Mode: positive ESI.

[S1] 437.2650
145.061:999[C5H9N2O3+] 106.050:463[C3H8NO3+] 286.217:329[C19H28NO+] 332.223:317[C20H30NO3+] 304.228:262[C19H30NO2+] 419.254:232[C23H35N2O5+ (loss of H2O)] 60.045:167[C2H6NO+] 131.086:149[C10H11+] 91.054:117[C7H7+] 116.034:111[C4H6NO3+] 117.071:106[C9H9+] 257.190:103[C18H25O+] 163.071:83[C5H11N2O4+] 401.244:72[C23H33N2O4+ (loss of 2 H2O)]
-> The ion is C23H37N2O6+. Confidence 0.93. Retention time: 10.3 min.

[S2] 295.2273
179.143:999[C12H19O+] 277.216:396[C18H29O2+ (loss of H2O)] 71.086:383[C5H11+] 135.117:351[C10H15+] 93.070:324[C7H9+] 81.070:324[C6H9+] 95.086:287[C7H11+] 99.080:257[C6H11O+] 121.101:220[C9H13+] 107.086:189[C8H11+] 67.055:165[C5H7+] 295.227:154[C18H31O3+ precursor] 79.054:148[C6H7+] 151.112:142[C10H15O+]
-> [M+H]+ of FA 18:3;O, C18H30O3; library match, given at the level the spectrum supports. The places of the oxygens and of any double bond are not determined. Retention time: 11.1 min.

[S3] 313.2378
295.227:999[C18H31O3+ (loss of H2O)] 277.217:420[C18H29O2+ (loss of 2 H2O)] 165.128:171[C11H17O+] 85.101:128[C6H13+] 113.096:80[C7H13O+] 109.101:73[C8H13+] 81.070:69[C6H9+] 67.055:60[C5H7+] 95.049:57[C6H7O+] 151.112:54[C10H15O+] 133.101:52[C10H13+] 95.086:50[C7H11+] 107.086:49[C8H11+] 69.070:43[C5H9+]
-> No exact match. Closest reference: FA 18:2;O3 ([M+H-H2O]+ 311.2217), shifted by +2.0157 (+H2). Ion formula C18H33O4+. The scaffold is a hypothesis. Retention time: 10.4 min.

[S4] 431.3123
145.061:999[C5H9N2O3+] 106.050:627[C3H8NO3+] 326.269:400[C19H36NO3+] 298.274:366[C18H36NO2+] 413.301:239[C22H41N2O5+ (loss of H2O)] 280.264:226[C18H34NO+] 60.045:160[C2H6NO+] 116.034:134[C4H6NO3+] 163.071:111[C5H11N2O4+] 395.290:101[C22H39N2O4+ (loss of 2 H2O)] 187.071:68[C7H11N2O4+] 97.101:64[C7H13+] 251.237:54[C17H31O+] 233.225:52
-> Likely formula C22H42N2O6 ([M+H]+, ion C22H43N2O6+). Confidence 0.99. Retention time: 11.2 min.
Possible structures for C22H42N2O6 [M+H]+ (probability): N-3-hydroxy-13-methyl-hexadecanoyl glycyl-serine, CC(C)CCCCCCCCCCCC(O)CC(=O)NCC(=O)NC(CO)C(=O)O (30%); CCCCCCCCCCCCCCC(O)CC(=O)NCC(=O)NC(CO)C(=O)O (in silico) (3%); CCCC(C)CCCCCCCCCC(O)CC(=O)NCC(=O)NC(CO)C(=O)O (3%); none of these (64%)

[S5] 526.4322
89.060:999 133.086:774 327.201:382[C14H31O8+] 177.112:119 221.140:33 348.660:30 429.991:26 271.153:25 219.950:24 196.064:23 234.022:23 80.082:22 178.067:21
-> Likely formula C27H56O8 ([M+NH4]+, ion C27H60NO8+). Confidence 0.98. Retention time: 11.6 min.
Possible structures for C27H56O8 [M+NH4]+ (probability): CCCCCCCCCCCCCOCCOCCOCCOCCOCCOCCOCCO (19%); CCCCCCCCCCCC(C)OCCOCCOCCOCCOCCOCCOCCO (in silico) (10%); none of these (71%)

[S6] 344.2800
76.040:999[C2H6NO2+] 326.269:225[C19H36NO3+ (loss of H2O)] 97.101:106[C7H13+] 81.070:93[C6H9+] 69.070:85[C5H9+] 121.101:77[C9H13+] 83.086:75[C6H11+] 135.116:69[C10H15+] 233.226:65[C17H29+] 95.085:62[C7H11+] 149.133:54[C11H17+] 57.070:48[C4H9+] 107.086:47[C8H11+] 71.086:43[C5H11+]
-> The ion is C19H38NO4+. Likely class: Carboxylic acids and derivatives. Confidence 1.00. Retention time: 11.4 min.

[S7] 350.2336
76.040:999[C2H6NO2+] 131.086:270[C10H11+] 117.070:260[C9H9+] 332.223:190[C20H30NO3+ (loss of H2O)] 91.054:156[C7H7+] 157.101:138[C12H13+] 143.086:123[C11H11+] 257.190:64[C18H25O+ (loss of C2H7NO3)] 95.086:63[C7H11+] 105.070:62[C8H9+] 171.117:44[C13H15+] 350.232:43[C20H32NO4+ precursor] 135.117:43[C10H15+] 129.070:38
-> The ion is C20H32NO4+. Confidence 0.99. Retention time: 10.6 min.

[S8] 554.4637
89.060:999 327.202:903[C14H31O8+] 133.086:802 177.112:215 239.150:78 88.985:58 416.919:58 199.095:58
-> Likely formula C29H60O8 ([M+NH4]+, ion C29H64NO8+). Confidence 0.99. Retention time: 11.6 min.
Possible structures for C29H60O8 [M+NH4]+ (probability): CCCCCCCCCCCCCCCOCCOCCOCCOCCOCCOCCOCCO (24%); CCCCCCCCCCCCCC(C)OCCOCCOCCOCCOCCOCCOCCO (in silico) (6%); none of these (70%)

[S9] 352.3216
95.086:999[C7H11+] 81.070:944[C6H9+] 335.295:898[C22H39O2+ (loss of NH3)] 109.101:606[C8H13+] 67.055:446[C5H7+] 123.117:424[C9H15+] 352.322:287[C22H42NO2+ precursor] 83.086:216[C6H11+] 57.070:210[C4H9+] 71.086:170[C5H11+] 137.133:151[C10H17+] 97.102:148[C7H13+] 317.286:131 141.128:127[C9H17O+]
-> The ion is C22H42NO2+. Likely class: Fatty Acyls. Confidence 1.00. Retention time: 11.7 min.

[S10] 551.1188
193.050:999[C10H9O4+] 149.024:670[C8H5O3+] 385.092:196[C20H17O8+]
-> The ion is C28H23O12+. Confidence 0.99. Retention time: 10.3 min.

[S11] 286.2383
156.102:999[C8H14NO2+] 128.107:409[C7H14NO+] 174.112:147[C8H16NO3+] 286.238:101[C16H32NO3+ precursor] 71.086:37 72.045:33 57.070:32
-> Likely formula C16H31NO3 ([M+H]+, ion C16H32NO3+). Confidence 0.71. Retention time: 10.8 min.

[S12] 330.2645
76.040:999[C2H6NO2+] 312.254:260[C18H34NO3+ (loss of H2O)] 83.086:109[C6H11+] 121.101:105[C9H13+] 219.211:100[C16H27+] 97.101:96[C7H13+] 135.117:93[C10H15+] 81.070:91[C6H9+] 237.221:79[C16H29O+ (loss of C2H7NO3)] 69.070:75[C5H9+] 95.086:57[C7H11+] 107.086:48[C8H11+] 55.055:45[C4H7+] 57.070:45[C4H9+]
-> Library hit: 3-hydroxyhexadecanoyl glycine; C18H35NO4; [M+H]+; CCCCCCCCCCCCCC(O)CC(=O)NCC(=O)O. Chain, branch and double-bond positions are not determined. Retention time: 11.3 min.

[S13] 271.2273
271.227:999[C16H31O3+ precursor] 95.086:836[C7H11+] 69.070:673[C5H9+] 81.070:613[C6H9+] 97.101:594[C7H13+] 83.086:593[C6H11+] 109.101:526[C8H13+] 57.070:400[C4H9+] 123.117:385[C9H15+] 71.050:365[C4H7O+] 85.065:358[C5H9O+] 217.195:331[C16H25+ (loss of 3 H2O)] 67.055:295[C5H7+] 121.101:294[C9H13+]
-> The ion is C16H31O3+. Confidence 0.97. Retention time: 11.1 min.

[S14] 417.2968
145.061:999[C5H9N2O3+] 106.050:585[C3H8NO3+] 312.253:421[C18H34NO3+] 399.286:329[C21H39N2O5+ (loss of H2O)] 284.259:252[C17H34NO2+] 266.249:217 60.045:135[C2H6NO+] 116.034:117[C4H6NO3+] 381.276:111[C21H37N2O4+ (loss of 2 H2O)] 97.101:71[C7H13+] 163.072:66[C5H11N2O4+] 237.221:51[C16H29O+] 219.211:51[C16H27+] 123.117:42[C9H15+]
-> Likely formula C21H40N2O6 ([M+H]+, ion C21H41N2O6+). Confidence 0.98. Retention time: 10.9 min.
Possible structures for C21H40N2O6 [M+H]+ (probability): CCCCCCCCCCCCCC(O)CC(=O)NCC(=O)NC(CO)C(=O)O (in silico) (15%); CC(C)CCCCCCCCCCC(O)CC(=O)NCC(=O)NC(CO)C(=O)O (in silico) (6%); none of these (79%)

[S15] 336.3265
95.086:999[C7H11+] 81.070:731[C6H9+] 319.300:682[C22H39O+ (loss of NH3)] 109.101:591[C8H13+] 69.070:579[C5H9+] 83.086:558[C6H11+] 97.101:534[C7H13+] 301.290:445[C22H37+ (loss of H2O + NH3)] 123.117:398[C9H15+] 336.329:397[C22H42NO+ precursor] 67.055:310[C5H7+] 121.101:297[C9H13+] 57.070:244[C4H9+] 107.086:233[C8H11+]
-> The ion is C22H42NO+. Confidence 0.99. Retention time: 11.6 min.

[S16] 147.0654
101.060:999[C5H9O2+ (loss of CH2O2)] 111.044:457[C6H7O2+ (loss of 2 H2O)] 55.055:303[C4H7+ (loss of C2H4O4)] 129.055:228[C6H9O3+ (loss of H2O)] 83.049:198[C5H7O+ (loss of CH2O2 + H2O)] 123.965:74 147.065:56[C6H11O4+ precursor] 59.050:40[C3H7O+ (loss of C3H4O3)]
-> [M+H]+ of adipic acid (C6H10O4); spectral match. O=C(O)CCCCC(=O)O Regioisomers cannot be ruled out by MS2. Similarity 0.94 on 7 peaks. Retention time: 10.8 min.

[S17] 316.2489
76.040:999[C2H6NO2+] 298.238:233[C17H32NO3+ (loss of H2O)] 83.086:117[C6H11+] 121.101:110[C9H13+] 69.070:108[C5H9+] 97.102:106[C7H13+] 135.117:100[C10H15+] 205.196:97[C15H25+] 223.206:75[C15H27O+ (loss of C2H7NO3)] 81.070:74[C6H9+] 57.070:62[C4H9+] 109.101:60[C8H13+] 123.117:50[C9H15+] 74.097:46
-> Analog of 3-hydroxytetradecanoyl glycine (CCCCCCCCCCCC(O)CC(=O)NCC(=O)O); mass difference +14.0157, +CH2. Ion C17H34NO4+, neutral C17H33NO4. Reads as one more CH2 (methylated form or homolog). Retention time: 11.0 min.

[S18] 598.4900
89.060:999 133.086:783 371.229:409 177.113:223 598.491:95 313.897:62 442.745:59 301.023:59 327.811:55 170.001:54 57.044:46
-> Likely formula C31H64O9 ([M+NH4]+, ion C31H68NO9+). Confidence 0.92. Retention time: 11.6 min.
Possible structures for C31H64O9 [M+NH4]+ (probability): CCCCCCCCCCCCCCCOCCOCCOCCOCCOCCOCCOCCOCCO (26%); CCCCCCCCCCCCCC(C)OCCOCCOCCOCCOCCOCCOCCOCCO (in silico) (5%); CC(C)CCCC(C)CCCC(C)CCOCCOCCOCCOCCOCCOCCOCCOCCO (4%); none of these (65%)

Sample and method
Organism or sample type: Bacteroides thetaiotaomicron
MS platform: Q Exactive
Method: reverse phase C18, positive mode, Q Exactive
Time: 120 h
Extract: methanol-water 1:1
Setting: anaerobic
Medium: PBS 1x enriched with chemical compounds
Material: bacterial culture
Data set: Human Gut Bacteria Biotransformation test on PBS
